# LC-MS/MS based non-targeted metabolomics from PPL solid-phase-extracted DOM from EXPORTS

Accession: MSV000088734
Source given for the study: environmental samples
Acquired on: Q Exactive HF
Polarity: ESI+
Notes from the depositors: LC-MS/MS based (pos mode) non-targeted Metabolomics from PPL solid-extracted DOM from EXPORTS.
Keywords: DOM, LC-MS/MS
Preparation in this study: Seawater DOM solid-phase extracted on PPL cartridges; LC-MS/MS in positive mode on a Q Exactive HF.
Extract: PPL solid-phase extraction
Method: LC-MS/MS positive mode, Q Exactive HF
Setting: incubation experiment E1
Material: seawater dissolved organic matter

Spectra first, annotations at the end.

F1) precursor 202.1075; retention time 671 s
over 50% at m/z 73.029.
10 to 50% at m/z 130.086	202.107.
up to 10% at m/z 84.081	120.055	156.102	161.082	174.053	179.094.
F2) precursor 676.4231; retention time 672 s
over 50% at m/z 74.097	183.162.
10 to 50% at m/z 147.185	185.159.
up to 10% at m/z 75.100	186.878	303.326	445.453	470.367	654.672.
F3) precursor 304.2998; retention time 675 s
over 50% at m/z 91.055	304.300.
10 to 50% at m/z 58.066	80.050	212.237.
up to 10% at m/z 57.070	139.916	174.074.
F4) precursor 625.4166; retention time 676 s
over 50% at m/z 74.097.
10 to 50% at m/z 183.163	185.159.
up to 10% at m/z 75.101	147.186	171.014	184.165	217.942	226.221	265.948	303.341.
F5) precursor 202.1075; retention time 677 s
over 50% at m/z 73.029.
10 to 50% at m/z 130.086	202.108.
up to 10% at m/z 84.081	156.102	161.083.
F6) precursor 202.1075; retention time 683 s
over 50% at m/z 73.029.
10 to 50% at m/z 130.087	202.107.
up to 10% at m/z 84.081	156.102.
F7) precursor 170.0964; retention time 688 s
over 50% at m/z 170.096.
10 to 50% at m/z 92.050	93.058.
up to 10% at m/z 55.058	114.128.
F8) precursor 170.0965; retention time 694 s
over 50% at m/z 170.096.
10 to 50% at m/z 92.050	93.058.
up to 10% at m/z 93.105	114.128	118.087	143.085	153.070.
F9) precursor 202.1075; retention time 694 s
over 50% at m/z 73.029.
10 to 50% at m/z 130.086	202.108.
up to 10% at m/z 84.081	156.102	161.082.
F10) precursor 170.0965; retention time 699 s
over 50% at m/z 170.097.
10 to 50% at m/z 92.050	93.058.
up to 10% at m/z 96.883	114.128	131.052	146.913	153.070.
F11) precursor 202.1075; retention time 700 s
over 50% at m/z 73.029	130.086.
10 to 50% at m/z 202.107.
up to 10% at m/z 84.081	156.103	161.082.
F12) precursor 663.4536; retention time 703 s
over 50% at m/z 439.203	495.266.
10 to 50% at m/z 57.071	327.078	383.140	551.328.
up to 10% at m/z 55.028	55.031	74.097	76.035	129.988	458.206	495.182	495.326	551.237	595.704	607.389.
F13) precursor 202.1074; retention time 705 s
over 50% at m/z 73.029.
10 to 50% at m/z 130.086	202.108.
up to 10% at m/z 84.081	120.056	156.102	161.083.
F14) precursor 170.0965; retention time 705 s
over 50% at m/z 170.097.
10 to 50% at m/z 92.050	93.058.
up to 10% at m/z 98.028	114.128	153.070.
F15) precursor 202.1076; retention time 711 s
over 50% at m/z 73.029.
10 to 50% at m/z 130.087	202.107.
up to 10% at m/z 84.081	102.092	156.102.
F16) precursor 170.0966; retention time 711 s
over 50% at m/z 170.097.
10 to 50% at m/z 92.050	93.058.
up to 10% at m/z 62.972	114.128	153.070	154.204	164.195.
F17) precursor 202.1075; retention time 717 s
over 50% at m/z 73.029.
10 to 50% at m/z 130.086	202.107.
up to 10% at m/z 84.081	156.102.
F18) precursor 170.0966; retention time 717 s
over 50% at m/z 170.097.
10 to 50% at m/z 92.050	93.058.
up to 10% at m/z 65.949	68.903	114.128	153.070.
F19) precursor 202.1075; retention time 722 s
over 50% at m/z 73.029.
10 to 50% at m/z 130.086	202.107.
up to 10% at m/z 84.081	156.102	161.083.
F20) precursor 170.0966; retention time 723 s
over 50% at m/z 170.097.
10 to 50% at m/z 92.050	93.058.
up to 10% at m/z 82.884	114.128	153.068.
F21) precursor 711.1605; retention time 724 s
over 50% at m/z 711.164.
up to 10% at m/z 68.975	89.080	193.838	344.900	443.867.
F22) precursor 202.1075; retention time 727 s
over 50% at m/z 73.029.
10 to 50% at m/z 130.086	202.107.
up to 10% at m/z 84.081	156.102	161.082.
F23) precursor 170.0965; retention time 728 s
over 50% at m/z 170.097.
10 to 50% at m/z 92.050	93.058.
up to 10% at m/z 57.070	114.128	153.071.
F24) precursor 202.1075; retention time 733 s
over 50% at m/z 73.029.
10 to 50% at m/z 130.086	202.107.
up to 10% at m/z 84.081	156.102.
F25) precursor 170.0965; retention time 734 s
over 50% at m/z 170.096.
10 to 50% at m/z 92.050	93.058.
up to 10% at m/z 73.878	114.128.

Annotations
F1 (202.1075): Ion formula C9H16NO4+; adduct and structure open. Likely class: Carboxylic acids and derivatives.
F2 (676.4231): Unassigned.
F3 (304.2998): [M]+ of C21H38N: Benzododecinium, CCCCCCCCCCCC[N+](C)(C)Cc1ccccc1, or an isomer much like it. Likely class: Benzene and substituted derivatives.
Candidates for C21H38N [M]+, with the chance of each: Benzododecinium, CCCCCCCCCCCC[N+](C)(C)Cc1ccccc1: 0.96 | something else: 0.04
F4 (625.4166): Not annotated.
F5 (202.1075): Ion formula C9H16NO4+; adduct and structure open. Likely class: Carboxylic acids and derivatives.
F6 (202.1075): Ion formula C9H16NO4+; adduct and structure open. Likely class: Carboxylic acids and derivatives.
F7 (170.0964): Ion formula C12H12N+; adduct and structure open. Likely class: Benzene and substituted derivatives.
F8 (170.0965): Ion formula C12H12N+; adduct and structure open. Likely class: Benzene and substituted derivatives.
F9 (202.1075): Ion formula C9H16NO4+; adduct and structure open. Likely class: Carboxylic acids and derivatives.
F10 (170.0965): Ion formula C12H12N+; adduct and structure open. Likely class: Benzene and substituted derivatives.
F11 (202.1075): Ion formula C9H16NO4+; adduct and structure open. Likely class: Carboxylic acids and derivatives.
F12 (663.4536): Unassigned.
F13 (202.1074): Ion formula C9H16NO4+; adduct and structure open. Likely class: Carboxylic acids and derivatives.
F14 (170.0965): Ion formula C12H12N+; adduct and structure open. Likely class: Benzene and substituted derivatives.
F15 (202.1076): Ion formula C9H16NO4+; adduct and structure open. Likely class: Carboxylic acids and derivatives.
F16 (170.0966): Ion formula C12H12N+; adduct and structure open. Likely class: Benzene and substituted derivatives.
F17 (202.1075): Ion formula C9H16NO4+; adduct and structure open. Likely class: Carboxylic acids and derivatives.
F18 (170.0966): Ion formula C12H12N+; adduct and structure open. Likely class: Benzene and substituted derivatives.
F19 (202.1075): Ion formula C9H16NO4+; adduct and structure open. Likely class: Carboxylic acids and derivatives.
F20 (170.0966): Ion formula C12H12N+; adduct and structure open. Likely class: Benzene and substituted derivatives.
F21 (711.1605): No annotation.
F22 (202.1075): Ion formula C9H16NO4+; adduct and structure open. Likely class: Carboxylic acids and derivatives.
F23 (170.0965): Ion formula C12H12N+; adduct and structure open. Likely class: Benzene and substituted derivatives.
F24 (202.1075): Ion formula C9H16NO4+; adduct and structure open. Likely class: Carboxylic acids and derivatives.
F25 (170.0965): Ion formula C12H12N+; adduct and structure open. Likely class: Benzene and substituted derivatives.
